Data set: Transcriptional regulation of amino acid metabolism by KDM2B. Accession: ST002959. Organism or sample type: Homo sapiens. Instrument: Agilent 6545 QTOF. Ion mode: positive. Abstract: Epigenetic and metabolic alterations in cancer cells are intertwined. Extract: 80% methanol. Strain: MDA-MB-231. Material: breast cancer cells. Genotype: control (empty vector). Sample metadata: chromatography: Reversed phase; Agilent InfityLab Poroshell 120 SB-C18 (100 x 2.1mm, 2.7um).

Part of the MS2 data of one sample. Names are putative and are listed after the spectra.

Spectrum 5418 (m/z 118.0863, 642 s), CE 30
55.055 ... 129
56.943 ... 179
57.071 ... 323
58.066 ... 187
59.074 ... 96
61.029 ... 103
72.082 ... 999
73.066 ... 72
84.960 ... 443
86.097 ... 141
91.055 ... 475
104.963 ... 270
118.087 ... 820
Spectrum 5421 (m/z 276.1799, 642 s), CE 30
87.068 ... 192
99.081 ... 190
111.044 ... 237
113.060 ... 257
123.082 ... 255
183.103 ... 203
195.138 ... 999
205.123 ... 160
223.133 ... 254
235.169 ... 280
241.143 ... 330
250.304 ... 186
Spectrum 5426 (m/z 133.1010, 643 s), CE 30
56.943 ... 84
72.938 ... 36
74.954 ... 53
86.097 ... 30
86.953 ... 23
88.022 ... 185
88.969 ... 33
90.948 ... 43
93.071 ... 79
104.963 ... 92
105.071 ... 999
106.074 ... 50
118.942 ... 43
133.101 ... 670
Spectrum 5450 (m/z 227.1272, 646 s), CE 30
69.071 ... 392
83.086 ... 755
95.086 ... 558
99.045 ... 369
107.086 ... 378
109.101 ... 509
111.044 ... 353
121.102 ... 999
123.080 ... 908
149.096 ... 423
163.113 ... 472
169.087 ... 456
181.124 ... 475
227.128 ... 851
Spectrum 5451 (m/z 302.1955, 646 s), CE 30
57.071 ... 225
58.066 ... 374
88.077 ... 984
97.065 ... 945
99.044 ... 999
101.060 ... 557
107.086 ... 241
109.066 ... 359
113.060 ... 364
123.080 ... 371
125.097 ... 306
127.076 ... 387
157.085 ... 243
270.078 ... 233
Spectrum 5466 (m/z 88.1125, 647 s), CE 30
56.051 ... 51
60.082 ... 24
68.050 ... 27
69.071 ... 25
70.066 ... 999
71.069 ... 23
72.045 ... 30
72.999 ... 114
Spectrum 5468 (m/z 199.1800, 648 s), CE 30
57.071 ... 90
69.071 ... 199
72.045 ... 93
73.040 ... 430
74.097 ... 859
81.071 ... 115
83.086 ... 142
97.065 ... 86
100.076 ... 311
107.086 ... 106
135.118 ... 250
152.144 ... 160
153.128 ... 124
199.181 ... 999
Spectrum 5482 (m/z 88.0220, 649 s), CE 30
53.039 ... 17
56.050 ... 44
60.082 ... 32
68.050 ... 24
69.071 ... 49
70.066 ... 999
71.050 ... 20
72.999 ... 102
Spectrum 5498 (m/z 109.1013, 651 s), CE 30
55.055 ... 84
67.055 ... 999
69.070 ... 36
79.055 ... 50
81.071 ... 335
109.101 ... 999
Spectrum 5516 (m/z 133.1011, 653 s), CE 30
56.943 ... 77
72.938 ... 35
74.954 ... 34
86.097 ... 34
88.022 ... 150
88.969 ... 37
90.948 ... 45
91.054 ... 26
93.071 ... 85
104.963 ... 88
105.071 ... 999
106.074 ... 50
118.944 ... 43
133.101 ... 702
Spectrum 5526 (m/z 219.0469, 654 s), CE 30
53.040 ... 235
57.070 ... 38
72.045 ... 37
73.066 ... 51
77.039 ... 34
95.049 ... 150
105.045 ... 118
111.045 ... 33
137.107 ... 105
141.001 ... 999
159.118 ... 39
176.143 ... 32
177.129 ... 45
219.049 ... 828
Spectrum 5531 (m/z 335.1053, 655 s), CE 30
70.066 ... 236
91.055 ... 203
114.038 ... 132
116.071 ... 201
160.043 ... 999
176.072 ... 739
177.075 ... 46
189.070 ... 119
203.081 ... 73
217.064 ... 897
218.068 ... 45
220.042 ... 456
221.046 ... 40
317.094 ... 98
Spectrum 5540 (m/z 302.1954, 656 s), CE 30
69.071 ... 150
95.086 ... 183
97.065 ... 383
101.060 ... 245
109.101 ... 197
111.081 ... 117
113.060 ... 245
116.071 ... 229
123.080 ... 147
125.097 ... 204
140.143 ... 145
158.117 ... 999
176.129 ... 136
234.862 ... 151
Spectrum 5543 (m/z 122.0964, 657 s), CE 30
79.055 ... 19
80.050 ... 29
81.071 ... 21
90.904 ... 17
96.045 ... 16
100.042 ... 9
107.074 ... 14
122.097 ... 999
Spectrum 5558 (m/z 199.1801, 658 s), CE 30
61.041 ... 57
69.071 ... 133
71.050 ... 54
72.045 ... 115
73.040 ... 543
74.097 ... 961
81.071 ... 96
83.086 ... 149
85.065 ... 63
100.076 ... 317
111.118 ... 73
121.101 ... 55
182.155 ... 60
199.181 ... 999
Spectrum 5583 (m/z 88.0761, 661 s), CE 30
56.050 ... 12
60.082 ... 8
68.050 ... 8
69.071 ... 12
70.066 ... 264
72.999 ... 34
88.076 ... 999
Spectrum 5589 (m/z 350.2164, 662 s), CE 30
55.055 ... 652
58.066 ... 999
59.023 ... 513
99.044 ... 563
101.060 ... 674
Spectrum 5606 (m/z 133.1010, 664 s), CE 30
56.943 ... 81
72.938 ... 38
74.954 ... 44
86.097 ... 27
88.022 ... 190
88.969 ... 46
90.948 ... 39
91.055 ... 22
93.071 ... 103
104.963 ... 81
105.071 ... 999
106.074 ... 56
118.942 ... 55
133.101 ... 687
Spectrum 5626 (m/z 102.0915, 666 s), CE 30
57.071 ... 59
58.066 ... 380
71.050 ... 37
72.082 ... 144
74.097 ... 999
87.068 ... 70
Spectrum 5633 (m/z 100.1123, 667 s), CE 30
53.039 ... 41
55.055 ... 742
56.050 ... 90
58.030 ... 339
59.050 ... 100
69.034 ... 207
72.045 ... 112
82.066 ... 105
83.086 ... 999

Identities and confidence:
5418 (118.0863): Composition C5H12NO2+; not identified further. Likely class: Carboxylic acids and derivatives.
5421 (276.1799): Likely formula C13H22O5 ([M+NH4]+, ion C13H26NO5+).
Structure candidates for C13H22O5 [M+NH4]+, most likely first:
6-oxotridecanedioic acid, O=C(O)CCCCCCC(=O)CCCCC(=O)O (0.23)
2-oxotridecanedioic acid, O=C(O)CCCCCCCCCCC(=O)C(=O)O (0.08)
7-oxotridecanedioic acid, O=C(O)CCCCCC(=O)CCCCCC(=O)O (0.05)
O=C(O)CCCCCCCC(=O)CCCC(=O)O (in silico) (0.03)
something else (0.61)
5426 (133.1010): Composition C10H13+; not identified further.
5450 (227.1272): Fragment formulas: 123.080 C8H11O+, 121.102 C9H13+, 95.086 C7H11+, 83.086 C6H11+. Composition C12H19O4+; not identified further. May be an in-source fragment.
5451 (302.1955): Composition C15H28NO5+; not identified further.
5466 (88.1125): Unassigned.
5468 (199.1800): Likely formula C11H22N2O ([M+H]+, ion C11H23N2O+).
Structure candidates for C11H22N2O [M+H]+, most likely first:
3-cyclohexyl-1,1-diethylurea, CCN(CC)C(=O)NC1CCCCC1 (0.10)
something else (0.90)
5482 (88.0220): Not annotated.
5498 (109.1013): Composition C8H13+; not identified further.
5516 (133.1011): Composition C10H13+; not identified further.
5526 (219.0469): [M+H]+ of C12H10O2S: Diphenylsulfone, O=S(=O)(c1ccccc1)c1ccccc1. Likely class: Benzene and substituted derivatives.
Structure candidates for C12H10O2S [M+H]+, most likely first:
Diphenylsulfone, O=S(=O)(c1ccccc1)c1ccccc1 (0.90)
something else (0.10)
5531 (335.1053): Penicillin G, C16H18N2O4S, [M+H]+, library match (level 2). SMILES CC1(C)SC2C(NC(=O)Cc3ccccc3)C(=O)N2C1C(=O)O. Compound class: Organic acids and derivatives / Carboxylic acids and derivatives.
5540 (302.1954): Composition C15H28NO5+; not identified further.
5543 (122.0964): Composition C8H12N+; not identified further.
5558 (199.1801): Fragment formulas: 100.076 C5H10NO+, 83.086 C6H11+, 74.097 C4H12N+, 73.040 C2H5N2O+. Likely formula C11H22N2O ([M+H]+, ion C11H23N2O+).
Structure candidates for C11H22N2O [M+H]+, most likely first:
3-cyclohexyl-1,1-diethylurea, CCN(CC)C(=O)NC1CCCCC1 (0.10)
something else (0.90)
5583 (88.0761): Unassigned.
5589 (350.2164): Composition C16H32NO7+; not identified further.
Structure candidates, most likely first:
C=CC(=O)OCCOCCOCCOCCOCCOCCNC as [M+H]+ (0.13)
Heliconol C, O=C(O)CCCCCCCCC1OC2(O)CCC(O)C2(O)C1O as [M+NH4]+ (0.03)
something else (0.84)
5606 (133.1010): Composition C10H13+; not identified further.
5626 (102.0915): Composition C5H12NO+; not identified further.
5633 (100.1123): Composition C6H14N+; not identified further.
